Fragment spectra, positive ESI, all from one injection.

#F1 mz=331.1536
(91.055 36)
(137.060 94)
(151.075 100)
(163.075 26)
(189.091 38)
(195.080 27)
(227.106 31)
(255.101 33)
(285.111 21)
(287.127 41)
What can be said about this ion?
Ion formula C19H23O5+; adduct and structure open. CE 27.5.
Annotated peaks: m/z 91.055 C7H7+; m/z 137.060 C8H9O2+; m/z 151.075 C9H11O2+; m/z 163.075 C10H11O2+; m/z 189.091 C12H13O2+; m/z 195.080 C14H11O+; m/z 227.106 C15H15O2+; m/z 255.101 C16H15O3+ (loss of C3H8O2); m/z 287.127 C17H19O4+ (loss of C2H4O)

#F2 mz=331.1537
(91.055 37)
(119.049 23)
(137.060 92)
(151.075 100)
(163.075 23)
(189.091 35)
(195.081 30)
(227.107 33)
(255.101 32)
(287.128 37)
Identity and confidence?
Ion formula C19H23O5+; adduct and structure open. CE 27.5.
Annotated peaks: m/z 91.055 C7H7+; m/z 119.049 C8H7O+; m/z 137.060 C8H9O2+; m/z 151.075 C9H11O2+; m/z 163.075 C10H11O2+; m/z 189.091 C12H13O2+; m/z 195.081 C14H11O+; m/z 227.107 C15H15O2+; m/z 255.101 C16H15O3+ (loss of C3H8O2); m/z 287.128 C17H19O4+ (loss of C2H4O)

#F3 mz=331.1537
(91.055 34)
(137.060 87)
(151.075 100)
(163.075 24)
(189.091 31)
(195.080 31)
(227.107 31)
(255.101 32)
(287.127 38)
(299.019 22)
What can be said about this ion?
Ion formula C19H23O5+; adduct and structure open. CE 27.5.
Annotated peaks: m/z 91.055 C7H7+; m/z 137.060 C8H9O2+; m/z 151.075 C9H11O2+; m/z 163.075 C10H11O2+; m/z 189.091 C12H13O2+; m/z 195.080 C14H11O+; m/z 227.107 C15H15O2+; m/z 255.101 C16H15O3+ (loss of C3H8O2); m/z 287.127 C17H19O4+ (loss of C2H4O)

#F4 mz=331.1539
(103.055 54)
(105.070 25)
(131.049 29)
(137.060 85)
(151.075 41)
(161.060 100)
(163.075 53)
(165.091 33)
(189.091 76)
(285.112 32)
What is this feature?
Ion formula C19H23O5+; adduct and structure open. CE 27.5.
Annotated peaks: m/z 103.055 C8H7+; m/z 105.070 C8H9+; m/z 131.049 C9H7O+; m/z 137.060 C8H9O2+; m/z 151.075 C9H11O2+; m/z 161.060 C10H9O2+; m/z 163.075 C10H11O2+; m/z 165.091 C10H13O2+; m/z 189.091 C12H13O2+; m/z 285.112 C17H17O4+ (loss of C2H6O)

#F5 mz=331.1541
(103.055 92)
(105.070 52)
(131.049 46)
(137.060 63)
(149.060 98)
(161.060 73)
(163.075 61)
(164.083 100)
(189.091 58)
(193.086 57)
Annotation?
Ion formula C19H23O5+; adduct and structure open. CE 27.5.
Annotated peaks: m/z 103.055 C8H7+; m/z 105.070 C8H9+; m/z 131.049 C9H7O+; m/z 137.060 C8H9O2+; m/z 149.060 C9H9O2+; m/z 161.060 C10H9O2+; m/z 163.075 C10H11O2+; m/z 164.083 C10H12O2+•; m/z 189.091 C12H13O2+; m/z 193.086 C11H13O3+

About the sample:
Species named by the depositors: Callistemon rigidus
Acquired on: Q Exactive
Project: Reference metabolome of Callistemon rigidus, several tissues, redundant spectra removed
